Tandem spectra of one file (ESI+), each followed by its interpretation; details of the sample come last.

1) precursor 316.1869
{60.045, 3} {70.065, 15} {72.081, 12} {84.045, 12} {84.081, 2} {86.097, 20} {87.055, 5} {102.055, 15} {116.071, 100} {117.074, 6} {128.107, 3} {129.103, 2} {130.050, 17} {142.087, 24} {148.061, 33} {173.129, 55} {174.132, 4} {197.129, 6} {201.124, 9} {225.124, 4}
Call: Fragments: 173.129 C8H17N2O2+, 148.061 C5H10NO4+, 116.071 C5H10NO2+. Composition C14H26N3O5+; not identified further. Retention time: 180 s.

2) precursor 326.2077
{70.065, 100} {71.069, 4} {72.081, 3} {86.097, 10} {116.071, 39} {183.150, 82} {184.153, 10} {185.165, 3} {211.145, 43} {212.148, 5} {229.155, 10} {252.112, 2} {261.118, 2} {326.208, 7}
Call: Fragment formulas: 229.155 C11H21N2O3+, 211.145 C11H19N2O2+, 183.150 C10H19N2O+, 116.071 C5H10NO2+, 86.097 C5H12N+, 70.065 C4H8N+. C16H28N3O4+; most likely C16H27N3O4 as [M+H]+. No structure assigned. Likely class: Carboxylic acids and derivatives. Retention time: 180 s.
Possible structures for C16H27N3O4 [M+H]+ (probability): Pro-Leu-Pro, CC(C)CC(NC(=O)C1CCCN1)C(=O)N1CCCC1C(=O)O: 21% | Pro-Ile-Pro, CCC(C)C(NC(=O)C1CCCN1)C(=O)N1CCCC1C(=O)O: 18% | other: 61%

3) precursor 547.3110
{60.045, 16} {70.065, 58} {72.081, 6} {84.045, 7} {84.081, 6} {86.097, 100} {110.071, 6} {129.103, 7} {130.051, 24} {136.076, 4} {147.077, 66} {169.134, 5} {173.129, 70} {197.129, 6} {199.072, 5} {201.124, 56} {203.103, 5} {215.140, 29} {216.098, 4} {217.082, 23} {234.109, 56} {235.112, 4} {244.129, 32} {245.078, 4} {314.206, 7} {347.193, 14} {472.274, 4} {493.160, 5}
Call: Fragments: 173.129 C8H17N2O2+, 147.077 C5H11N2O3+, 86.097 C5H12N+, 70.065 C4H8N+. C23H43N6O9+; most likely C23H42N6O9 as [M+H]+. No structure assigned. Retention time: 184 s.

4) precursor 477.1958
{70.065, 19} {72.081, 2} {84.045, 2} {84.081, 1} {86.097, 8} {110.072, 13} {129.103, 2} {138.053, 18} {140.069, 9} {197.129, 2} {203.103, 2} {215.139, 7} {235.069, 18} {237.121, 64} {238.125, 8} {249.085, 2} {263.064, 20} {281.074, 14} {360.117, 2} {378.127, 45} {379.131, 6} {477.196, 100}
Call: Fragment formulas: 378.127 C15H21N3NaO7+, 263.064 C10H12N2NaO5+, 237.121 C10H18N2NaO3+. C20H30N4NaO8+; most likely C20H30N4O8 as [M+Na]+. No structure assigned. Retention time: 184 s.
Possible structures for C20H30N4O8 [M+Na]+ (probability): CC(C)C(NC(=O)C1CCCN1C(=O)C(CCC(=O)O)NC(=O)C1CCC(=O)N1)C(=O)O (in silico): 21% | other: 79%

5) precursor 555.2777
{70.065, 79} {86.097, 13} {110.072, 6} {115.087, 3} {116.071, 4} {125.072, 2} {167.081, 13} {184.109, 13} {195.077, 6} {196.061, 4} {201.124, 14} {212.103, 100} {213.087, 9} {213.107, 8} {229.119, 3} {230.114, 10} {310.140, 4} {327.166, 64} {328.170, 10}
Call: Fragments: 212.103 C9H14N3O3+, 70.065 C4H8N+. C24H39N6O9+; most likely C24H38N6O9 as [M+H]+. No structure assigned. Likely class: Polypeptides. Retention time: 191 s.
Possible structures for C24H38N6O9 [M+H]+ (probability): CCC(C)C(NC(=O)C(N)CC(=O)O)C(=O)N1CCCC1C(=O)NC(CC(N)=O)C(=O)N1CCCC1C(=O)O (in silico): 19% | other: 81%

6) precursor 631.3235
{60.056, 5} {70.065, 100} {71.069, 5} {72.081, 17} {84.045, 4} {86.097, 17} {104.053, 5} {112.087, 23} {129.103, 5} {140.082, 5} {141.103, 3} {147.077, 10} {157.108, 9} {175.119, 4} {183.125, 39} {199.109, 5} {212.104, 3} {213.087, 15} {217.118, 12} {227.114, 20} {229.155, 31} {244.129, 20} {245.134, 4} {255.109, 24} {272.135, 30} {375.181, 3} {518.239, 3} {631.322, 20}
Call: Fragments: 255.109 C10H15N4O4+, 229.155 C11H21N2O3+, 183.125 C8H15N4O+, 70.065 C4H8N+. C26H47N8O8S+; most likely C26H46N8O8S as [M+H]+. No structure assigned. Likely class: Polypeptides. Retention time: 195 s.
Possible structures for C26H46N8O8S [M+H]+ (probability): CSCCC(NC(=O)C(CC(=O)O)NC(=O)C(N)CCCNC(=N)N)C(=O)N1CCCC1C(=O)NC(CC(C)C)C(=O)O (in silico): 11% | other: 89%

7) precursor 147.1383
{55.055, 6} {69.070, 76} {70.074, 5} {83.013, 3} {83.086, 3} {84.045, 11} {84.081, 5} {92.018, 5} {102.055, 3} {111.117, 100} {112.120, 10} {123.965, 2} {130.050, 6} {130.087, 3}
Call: Assigned ions: 111.117 C8H15+, 69.070 C5H9+, 55.055 C4H7+. C8H19O2+; most likely C8H18O2 as [M+H]+. No structure assigned. Retention time: 200 s.

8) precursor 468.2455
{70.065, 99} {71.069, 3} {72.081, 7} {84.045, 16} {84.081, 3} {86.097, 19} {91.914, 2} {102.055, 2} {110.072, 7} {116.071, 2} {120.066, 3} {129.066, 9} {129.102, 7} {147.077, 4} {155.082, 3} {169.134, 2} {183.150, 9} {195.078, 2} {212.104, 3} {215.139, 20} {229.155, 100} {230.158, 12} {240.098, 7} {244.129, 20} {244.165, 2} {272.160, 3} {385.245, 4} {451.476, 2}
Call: Fragments: 244.129 C10H18N3O4+, 229.155 C11H21N2O3+, 215.139 C10H19N2O3+, 86.097 C5H12N+, 84.045 C4H6NO+, 70.065 C4H8N+. C21H34N5O7+; most likely C21H33N5O7 as [M+H]+. No structure assigned. Retention time: 201 s.
Possible structures for C21H33N5O7 [M+H]+ (probability): CC(C)CC(NC(=O)C1CCCN1C(=O)C(CCC(N)=O)NC(=O)C1CCC(=O)N1)C(=O)O: 20% | CCC(C)C(NC(=O)C1CCCN1C(=O)C(CCC(N)=O)NC(=O)C1CCC(=O)N1)C(=O)O (in silico): 6% | other: 74%

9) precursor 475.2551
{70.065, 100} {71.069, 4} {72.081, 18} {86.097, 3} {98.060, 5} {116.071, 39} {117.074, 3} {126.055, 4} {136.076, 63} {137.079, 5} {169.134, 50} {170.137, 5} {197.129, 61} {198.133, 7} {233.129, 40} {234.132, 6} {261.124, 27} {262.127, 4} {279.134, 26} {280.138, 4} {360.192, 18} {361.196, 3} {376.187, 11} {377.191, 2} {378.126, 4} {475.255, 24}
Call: Fragment formulas: 136.076 C8H10NO+, 70.065 C4H8N+. C24H35N4O6+; most likely C24H34N4O6 as [M+H]+. No structure assigned. Likely class: Polypeptides. Retention time: 208 s.
Possible structures for C24H34N4O6 [M+H]+ (probability): CC(C)C(N)C(=O)N1CCCC1C(=O)NC(Cc1ccc(O)cc1)C(=O)N1CCCC1C(=O)O (in silico): 22% | other: 78%

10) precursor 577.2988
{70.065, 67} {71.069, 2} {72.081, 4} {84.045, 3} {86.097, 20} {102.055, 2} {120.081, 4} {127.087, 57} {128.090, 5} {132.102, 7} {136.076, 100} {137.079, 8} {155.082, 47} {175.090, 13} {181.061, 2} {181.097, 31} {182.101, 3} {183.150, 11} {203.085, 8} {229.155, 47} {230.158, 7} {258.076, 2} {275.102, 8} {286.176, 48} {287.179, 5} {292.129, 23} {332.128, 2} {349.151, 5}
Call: Fragment formulas: 136.076 C8H10NO+, 70.065 C4H8N+. C27H41N6O8+; most likely C27H40N6O8 as [M+H]+. No structure assigned. Likely class: Polypeptides. Retention time: 209 s.

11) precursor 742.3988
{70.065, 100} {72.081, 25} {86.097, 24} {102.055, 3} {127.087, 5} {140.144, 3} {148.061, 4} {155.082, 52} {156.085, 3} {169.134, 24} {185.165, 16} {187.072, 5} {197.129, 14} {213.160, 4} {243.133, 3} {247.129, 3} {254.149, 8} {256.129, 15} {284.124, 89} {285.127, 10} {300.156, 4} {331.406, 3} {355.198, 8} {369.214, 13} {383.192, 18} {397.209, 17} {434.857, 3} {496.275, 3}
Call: Peaks explained: 284.124 C12H18N3O5+, 155.082 C7H11N2O2+, 72.081 C4H10N+, 70.065 C4H8N+. C33H56N7O12+; most likely C33H55N7O12 as [M+H]+. No structure assigned. Retention time: 213 s.
Possible structures for C33H55N7O12 [M+H]+ (probability): CCC(C)C(NC(=O)C(CCC(=O)O)NC(=O)CNC(=O)C1CCCN1C(=O)C(N)C(C)C)C(=O)NC(C(=O)NC(CCC(=O)O)C(=O)O)C(C)C: 43% | CC(C)CC(NC(=O)C(CCC(=O)O)NC(=O)CNC(=O)C1CCCN1C(=O)C(N)C(C)C)C(=O)NC(C(=O)NC(CCC(=O)O)C(=O)O)C(C)C (in silico): 3% | other: 54%

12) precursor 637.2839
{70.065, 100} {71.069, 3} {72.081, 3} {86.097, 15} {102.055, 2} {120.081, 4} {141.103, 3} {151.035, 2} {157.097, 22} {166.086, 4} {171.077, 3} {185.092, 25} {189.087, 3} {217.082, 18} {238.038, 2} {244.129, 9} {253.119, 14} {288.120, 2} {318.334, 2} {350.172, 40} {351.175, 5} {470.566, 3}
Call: Main product ions: 350.172 C17H24N3O5+, 185.092 C8H13N2O3+, 157.097 C7H13N2O2+, 70.065 C4H8N+. C28H41N6O11+; most likely C28H40N6O11 as [M+H]+. No structure assigned. Retention time: 217 s.
Possible structures for C28H40N6O11 [M+H]+ (probability): CC(NC(=O)C(CC(=O)O)NC(=O)C(N)C(C)O)C(=O)N1CCCC1C(=O)NC(CO)C(=O)NC(Cc1ccccc1)C(=O)O (in silico): 15% | other: 85%

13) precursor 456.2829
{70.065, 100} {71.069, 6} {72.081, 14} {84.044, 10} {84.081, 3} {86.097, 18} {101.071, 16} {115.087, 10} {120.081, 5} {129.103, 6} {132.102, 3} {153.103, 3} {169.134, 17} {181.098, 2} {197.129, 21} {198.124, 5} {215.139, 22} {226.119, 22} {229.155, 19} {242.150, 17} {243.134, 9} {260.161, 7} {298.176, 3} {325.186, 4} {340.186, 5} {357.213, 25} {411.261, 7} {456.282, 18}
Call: C21H38N5O6+; most likely C21H37N5O6 as [M+H]+. No structure assigned. Retention time: 218 s.

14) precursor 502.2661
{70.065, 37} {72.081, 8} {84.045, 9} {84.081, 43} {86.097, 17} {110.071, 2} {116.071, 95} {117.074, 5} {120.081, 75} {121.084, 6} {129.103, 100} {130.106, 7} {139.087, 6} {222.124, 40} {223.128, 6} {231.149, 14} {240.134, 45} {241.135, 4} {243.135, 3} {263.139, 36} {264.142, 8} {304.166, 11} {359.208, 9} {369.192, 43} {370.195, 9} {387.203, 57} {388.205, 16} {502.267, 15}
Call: Fragments: 387.203 C20H27N4O4+, 369.192 C20H25N4O3+, 240.134 C11H18N3O3+, 129.103 C6H13N2O+, 120.081 C8H10N+, 116.071 C5H10NO2+. C25H36N5O6+; most likely C25H35N5O6 as [M+H]+. No structure assigned. Retention time: 219 s.
Possible structures for C25H35N5O6 [M+H]+ (probability): NCCCCC(NC(=O)C1CCC(=O)N1)C(=O)NC(Cc1ccccc1)C(=O)N1CCCC1C(=O)O (in silico): 20% | other: 80%

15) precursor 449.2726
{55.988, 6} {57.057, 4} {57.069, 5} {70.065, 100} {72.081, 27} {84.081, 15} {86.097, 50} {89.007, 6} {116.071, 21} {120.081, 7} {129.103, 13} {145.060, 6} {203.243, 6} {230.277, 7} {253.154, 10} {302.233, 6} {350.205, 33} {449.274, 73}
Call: Fragments: 86.097 C5H12N+, 70.065 C4H8N+. C21H38N4NaO5+; most likely C21H38N4O5 as [M+Na]+. No structure assigned. Retention time: 228 s.

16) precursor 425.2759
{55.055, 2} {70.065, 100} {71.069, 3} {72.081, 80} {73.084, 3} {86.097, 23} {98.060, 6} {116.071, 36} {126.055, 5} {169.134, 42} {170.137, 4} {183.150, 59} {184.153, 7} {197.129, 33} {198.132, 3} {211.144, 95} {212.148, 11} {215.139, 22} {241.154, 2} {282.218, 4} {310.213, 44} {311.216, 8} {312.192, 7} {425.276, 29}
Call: Fragments: 211.144 C11H19N2O2+, 70.065 C4H8N+. C21H37N4O5+; most likely C21H36N4O5 as [M+H]+. No structure assigned. Retention time: 230 s.
Possible structures for C21H36N4O5 [M+H]+ (probability): CC(C)CC(N)C(=O)N1CCCC1C(=O)NC(C(=O)N1CCCC1C(=O)O)C(C)C (in silico): 11% | CCC(C)C(N)C(=O)N1CCCC1C(=O)NC(C(=O)N1CCCC1C(=O)O)C(C)C (in silico): 3% | other: 86%

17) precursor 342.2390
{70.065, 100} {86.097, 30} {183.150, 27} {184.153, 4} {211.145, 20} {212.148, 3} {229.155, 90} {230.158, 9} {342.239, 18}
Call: Characteristic ions: 86.097 leucine/isoleucine immonium, 70.065 pyrrolinium (proline/pyrrolidine immonium). Level 2: diprotin A | C17H31N3O4 | [M+H]+ | C(=O)(O)C(NC(=O)C1CCCN1C(=O)C(N)C(C)CC)C(C)CC Regioisomers cannot be ruled out by MS2. Retention time: 230 s.

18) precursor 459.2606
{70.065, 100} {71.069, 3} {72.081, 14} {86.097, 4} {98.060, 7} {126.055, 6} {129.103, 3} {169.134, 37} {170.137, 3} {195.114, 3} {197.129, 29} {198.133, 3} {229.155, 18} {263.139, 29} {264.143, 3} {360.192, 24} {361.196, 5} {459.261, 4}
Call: Assigned ions: 360.192 C19H26N3O4+, 263.139 C14H19N2O3+, 229.155 C11H21N2O3+, 197.129 C10H17N2O2+, 169.134 C9H17N2O+, 70.065 C4H8N+. C24H35N4O5+; most likely C24H34N4O5 as [M+H]+. No structure assigned. Likely class: Polypeptides. Retention time: 238 s.
Possible structures for C24H34N4O5 [M+H]+ (probability): CC(C)C(N)C(=O)N1CCCC1C(=O)N1CCCC1C(=O)NC(Cc1ccccc1)C(=O)O (in silico): 22% | other: 78%

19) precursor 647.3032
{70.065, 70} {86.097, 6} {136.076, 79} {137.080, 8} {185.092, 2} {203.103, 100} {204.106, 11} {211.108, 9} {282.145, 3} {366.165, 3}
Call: Fragment formulas: 211.108 C10H15N2O3+, 136.076 C8H10NO+, 86.097 C5H12N+, 70.065 C4H8N+. Composition C30H43N6O10+; not identified further. Likely class: Polypeptides. Retention time: 243 s.

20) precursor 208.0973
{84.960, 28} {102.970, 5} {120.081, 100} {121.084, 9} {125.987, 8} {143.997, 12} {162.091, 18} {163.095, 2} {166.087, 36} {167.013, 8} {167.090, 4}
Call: Main product ions: 166.087 C9H12NO2+, 162.091 C10H12NO+, 120.081 C8H10N+. [M+H]+ of C11H13NO3: N-acetylphenylalanine, CC(=O)NC(Cc1ccccc1)C(=O)O. Likely class: Carboxylic acids and derivatives. Retention time: 244 s.
Possible structures for C11H13NO3 [M+H]+ (probability): N-acetylphenylalanine, CC(=O)NC(Cc1ccccc1)C(=O)O: 93% | other: 7%

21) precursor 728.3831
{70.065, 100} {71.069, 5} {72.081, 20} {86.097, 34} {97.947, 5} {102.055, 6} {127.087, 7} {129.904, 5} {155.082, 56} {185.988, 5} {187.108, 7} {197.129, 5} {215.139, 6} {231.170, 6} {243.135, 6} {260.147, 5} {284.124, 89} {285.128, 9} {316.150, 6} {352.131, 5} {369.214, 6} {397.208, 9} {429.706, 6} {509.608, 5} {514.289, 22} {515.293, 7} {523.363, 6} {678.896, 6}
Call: Main product ions: 284.124 C12H18N3O5+, 155.082 C7H11N2O2+, 127.087 C6H11N2O+, 86.097 C5H12N+, 72.081 C4H10N+, 70.065 C4H8N+. C32H54N7O12+; most likely C32H53N7O12 as [M+H]+. No structure assigned. Retention time: 244 s.

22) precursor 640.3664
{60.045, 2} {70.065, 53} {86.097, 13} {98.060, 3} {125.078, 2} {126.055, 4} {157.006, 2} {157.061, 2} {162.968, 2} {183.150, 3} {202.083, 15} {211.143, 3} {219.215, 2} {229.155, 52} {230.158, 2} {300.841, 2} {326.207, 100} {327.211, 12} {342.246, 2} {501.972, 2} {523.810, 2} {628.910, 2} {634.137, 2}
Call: Main product ions: 326.207 C16H28N3O4+, 229.155 C11H21N2O3+, 86.097 C5H12N+, 70.065 C4H8N+. Composition C29H50N7O9+; not identified further. Likely class: Polypeptides. Retention time: 245 s.

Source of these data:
Sample origin: Staphylococcus aureus
Acquired on: Q Exactive
Preparation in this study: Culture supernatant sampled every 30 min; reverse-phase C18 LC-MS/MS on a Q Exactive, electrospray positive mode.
Sample metadata: material: culture supernatant; strain: USA300; medium: RPMI + 10% LB; time: 150 min; method: C18 reverse phase, positive ESI, Q Exactive
Data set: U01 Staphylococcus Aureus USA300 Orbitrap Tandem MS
